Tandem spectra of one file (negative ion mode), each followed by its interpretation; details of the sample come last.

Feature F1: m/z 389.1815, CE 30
59.0136   100 <C2H3O2->
87.0091   22 <C3H3O3->
113.0603   20 <C6H9O2->
235.9787   19
353.2780   18
141.0177   16
Annotation: Composition C18H29O9-; not identified further. (p = 0.98). RT 47 s.

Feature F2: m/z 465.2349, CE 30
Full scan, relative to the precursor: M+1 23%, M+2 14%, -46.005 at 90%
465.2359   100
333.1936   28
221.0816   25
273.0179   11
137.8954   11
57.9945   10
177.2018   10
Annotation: Unknown. RT 45 s.

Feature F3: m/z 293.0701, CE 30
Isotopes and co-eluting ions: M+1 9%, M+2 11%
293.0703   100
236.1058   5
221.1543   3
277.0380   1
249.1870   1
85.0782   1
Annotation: Unassigned. RT 53 s.

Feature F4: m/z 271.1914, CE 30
59.0137   100 <C2H3O2->
271.1929   79 <precursor>
135.0829   20
71.0502   18 <C4H7O->
61.9270   18
62.9768   17
Annotation: Composition C15H27O4-; not identified further. (p = 0.93). RT 48 s.

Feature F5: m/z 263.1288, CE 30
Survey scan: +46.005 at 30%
193.1239   100 <C12H17O2- (loss of C3H2O2)>
87.0451   82 <C4H7O2- (loss of C11H12O2)>
59.0139   73 <C2H3O2->
235.0876   38
124.0523   31 <C7H8O2-•>
123.0456   28 <C7H7O2- (loss of C8H12O2)>
56.9316   25
151.1125   23 <C10H15O- (loss of C5H4O3)>
175.1122   22 <C12H15O- (loss of C3H4O3)>
51.9549   21
Annotation: Composition C15H19O4-; not identified further. (p = 0.99). RT 46 s.

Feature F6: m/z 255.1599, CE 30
255.1597   100 <precursor>
87.0086   30 <C3H3O3- (loss of C11H20O)>
57.0345   28 <C3H5O- (loss of C11H18O3)>
59.0140   27 <C2H3O2- (loss of C12H20O2)>
132.1360   26
84.0266   25
Annotation: Composition C14H23O4-; not identified further. (p = 0.97). RT 53 s.

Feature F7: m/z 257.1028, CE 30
59.0138   100 <C2H3O2- (loss of C10H14O4)>
257.1058   56 <precursor>
87.0092   55 <C3H3O3- (loss of C9H14O3)>
111.0451   41 <C6H7O2- (loss of C6H10O4)>
57.0346   35 <C3H5O->
127.0402   34 <C6H7O3- (loss of C6H10O3)>
85.0297   33 <C4H5O2- (loss of C8H12O4)>
99.0451   31 <C5H7O2- (loss of C7H10O4)>
213.1147   29
Annotation: Composition C12H17O6-; not identified further. (p = 0.99). RT 52 s.

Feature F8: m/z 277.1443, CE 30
59.0139   100 <C2H3O2->
146.0826   70
205.1605   65 <C14H21O- (loss of C2O3)>
233.1554   62 <C15H21O2- (loss of CO2)>
217.1180   36
116.0507   26
277.1475   25 <precursor>
152.0480   25 <C8H8O3-•>
156.1543   18
67.0800   17
101.0245   17 <C4H5O3- (loss of C12H16O)>
258.8627   16
Annotation: Composition C16H21O4-; not identified further. (p = 0.91). RT 49 s.
Ranked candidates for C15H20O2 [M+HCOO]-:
  C=C1C(=O)OC2CC3(C)CCCC(=C)C3CC12: 0.07
  Frullanolide, C=C1C(=O)OC2C3=C(C)CCCC3(C)CCC12: 0.04
  not listed: 0.89

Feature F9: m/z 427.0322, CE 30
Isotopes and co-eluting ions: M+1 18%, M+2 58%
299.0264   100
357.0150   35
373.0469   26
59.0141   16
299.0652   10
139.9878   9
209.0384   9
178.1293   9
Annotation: No confident match or formula. RT 40 s.

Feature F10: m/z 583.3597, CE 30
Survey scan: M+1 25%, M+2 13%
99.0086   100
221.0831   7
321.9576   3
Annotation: Unknown. RT 47 s.

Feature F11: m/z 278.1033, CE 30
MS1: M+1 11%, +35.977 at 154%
116.0505   100 <C8H6N- (loss of C6H10O5)>
59.0138   29 <C2H3O2->
101.0245   28 <C4H5O3- (loss of C10H11NO2)>
85.0297   20 <C4H5O2- (loss of C10H11NO3)>
57.0347   18 <C3H5O->
Annotation: C14H16NO5-; most likely C14H17NO5 as [M-H]-. No structure assigned. (p = 0.81). RT 43 s.
Ranked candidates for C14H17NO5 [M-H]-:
  iglu#1, OCC1OC(n2ccc3ccccc32)C(O)C(O)C1O: 0.42
  2-[hydroxy(indol-1-yl)methyl]oxane-3,4,5-triol, OC1COC(C(O)n2ccc3ccccc32)C(O)C1O: 0.03
  not listed: 0.55

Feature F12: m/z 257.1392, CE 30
257.1407   100 <precursor>
87.0088   42 <C3H3O3- (loss of C10H18O2)>
59.0139   40 <C2H3O2- (loss of C11H18O3)>
153.0922   35 <C9H13O2- (loss of C4H8O3)>
155.0722   34 <C8H11O3- (loss of C5H10O2)>
143.9019   30
113.0248   25 <C5H5O3- (loss of C8H16O2)>
Annotation: Composition C13H21O5-; not identified further. (p = 0.96). RT 53 s.

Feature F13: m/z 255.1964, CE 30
255.1967   100 <precursor>
59.0137   18 <C2H3O2- (loss of C13H24O)>
173.0452   11
173.1178   11 <C9H17O3- (loss of C6H10)>
195.0659   8
95.0112   7
Annotation: Composition C15H27O3-; not identified further. (p = 0.92). RT 48 s.
Ranked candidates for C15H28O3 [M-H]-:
  CC1CCC(CCCC(C)(O)CC(=O)O)C1(C)C: 0.18
  not listed: 0.82

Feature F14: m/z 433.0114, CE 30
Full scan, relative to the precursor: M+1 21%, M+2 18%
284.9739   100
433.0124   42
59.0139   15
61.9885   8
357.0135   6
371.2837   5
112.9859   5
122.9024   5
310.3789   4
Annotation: No annotation. RT 52 s.

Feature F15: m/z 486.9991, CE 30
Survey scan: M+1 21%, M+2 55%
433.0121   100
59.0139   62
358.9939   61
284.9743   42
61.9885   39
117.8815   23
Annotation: Unassigned. RT 42 s.

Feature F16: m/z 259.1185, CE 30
87.0089   100 <C3H3O3- (loss of C9H16O3)>
259.1194   93 <precursor>
59.0138   90 <C2H3O2->
143.0717   27 <C7H11O3- (loss of C5H8O3)>
167.1585   22
Annotation: Composition C12H19O6-; not identified further. (p = 0.99). RT 43 s.

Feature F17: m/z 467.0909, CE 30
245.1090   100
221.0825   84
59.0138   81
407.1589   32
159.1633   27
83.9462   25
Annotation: Not annotated. RT 48 s.

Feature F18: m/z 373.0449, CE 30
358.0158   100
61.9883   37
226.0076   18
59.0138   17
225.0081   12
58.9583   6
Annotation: Unknown. RT 41 s.

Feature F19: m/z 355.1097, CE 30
59.0139   100 <C2H3O2->
134.0467   27 <C4H8NO4->
135.0507   20
277.1231   19 <C11H21N2O4S- (loss of C2H3ClO)>
178.1977   18
71.0144   17 <C3H3O2->
196.2316   16
Annotation: C13H24ClN2O5S-; most likely C13H24N2O5S as [M+Cl]-. No structure assigned. Likely class: Carboxylic acids and derivatives. Another ion of the same compound would help confirm this. (p = 0.93). RT 39 s.

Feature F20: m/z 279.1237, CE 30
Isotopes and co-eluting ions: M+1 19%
279.1250   100 <precursor>
59.0138   88 <C2H3O2->
109.0293   72 <C6H5O2- (loss of C9H14O3)>
71.0138   62 <C3H3O2->
106.9627   50
Annotation: Composition C15H19O5-; not identified further. (p = 0.94). RT 50 s.

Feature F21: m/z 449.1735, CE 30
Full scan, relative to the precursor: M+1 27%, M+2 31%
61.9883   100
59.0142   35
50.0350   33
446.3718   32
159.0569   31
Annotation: Not annotated. RT 40 s.

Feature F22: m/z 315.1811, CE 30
59.0138   100 <C2H3O2->
315.1825   14 <precursor>
87.0090   9 <C3H3O3->
Annotation: Composition C16H27O6-; not identified further. (p = 0.99). RT 50 s.

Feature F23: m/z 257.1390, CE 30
59.0138   100 <C2H3O2- (loss of C11H18O3)>
257.1391   29 <precursor>
87.0086   20 <C3H3O3- (loss of C10H18O2)>
153.0920   18 <C9H13O2- (loss of C4H8O3)>
63.9336   16
58.0170   15
Annotation: Composition C13H21O5-; not identified further. (p = 0.97). RT 48 s.

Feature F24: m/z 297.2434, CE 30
297.2438   100 <precursor>
59.0138   18 <C2H3O2->
68.9821   8
104.9449   8
Annotation: Composition C18H33O3-; not identified further. (p = 0.92). RT 44 s.

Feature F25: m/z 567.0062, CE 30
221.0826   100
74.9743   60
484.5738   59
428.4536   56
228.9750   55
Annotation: No confident match or formula. RT 48 s.

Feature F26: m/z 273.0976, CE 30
59.0138   100 <C2H3O2->
213.0776   49 <C10H13O5- (loss of C2H4O2)>
87.0090   31 <C3H3O3- (loss of C9H14O4)>
273.1007   27 <precursor>
Annotation: Composition C12H17O7-; not identified further. (p = 0.98). RT 48 s.

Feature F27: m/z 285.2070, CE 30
59.0137   100 <C2H3O2->
135.8475   10
121.0296   10 <C7H5O2- (loss of C9H24O2)>
132.9883   9
103.0017   9
Annotation: Composition C16H29O4-; not identified further. (p = 0.97). RT 45 s.

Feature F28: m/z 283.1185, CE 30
59.0139   100 <C2H3O2->
201.0258   56
199.1324   29
83.0499   24 <C5H7O->
157.9194   19
149.0578   18
Annotation: Composition C14H19O6-; not identified further. Another ion of the same compound would help confirm this. (p = 0.94). RT 54 s.

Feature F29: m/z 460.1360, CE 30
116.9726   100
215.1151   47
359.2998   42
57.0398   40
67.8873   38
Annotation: Unassigned. RT 45 s.

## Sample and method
Sample origin: Caenorhabditis elegans
Mass spectrometer: Thermo Orbitrap ID-X Tribrid
Study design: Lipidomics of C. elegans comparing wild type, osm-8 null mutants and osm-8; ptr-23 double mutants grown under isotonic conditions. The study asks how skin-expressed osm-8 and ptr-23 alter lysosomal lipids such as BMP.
Time: day 1 adult
Medium: NGM plates with OP50, 51 mM NaCl
Method: negative mode lipidomics, C18
Material: whole worms (day 1 adults)
Genotype: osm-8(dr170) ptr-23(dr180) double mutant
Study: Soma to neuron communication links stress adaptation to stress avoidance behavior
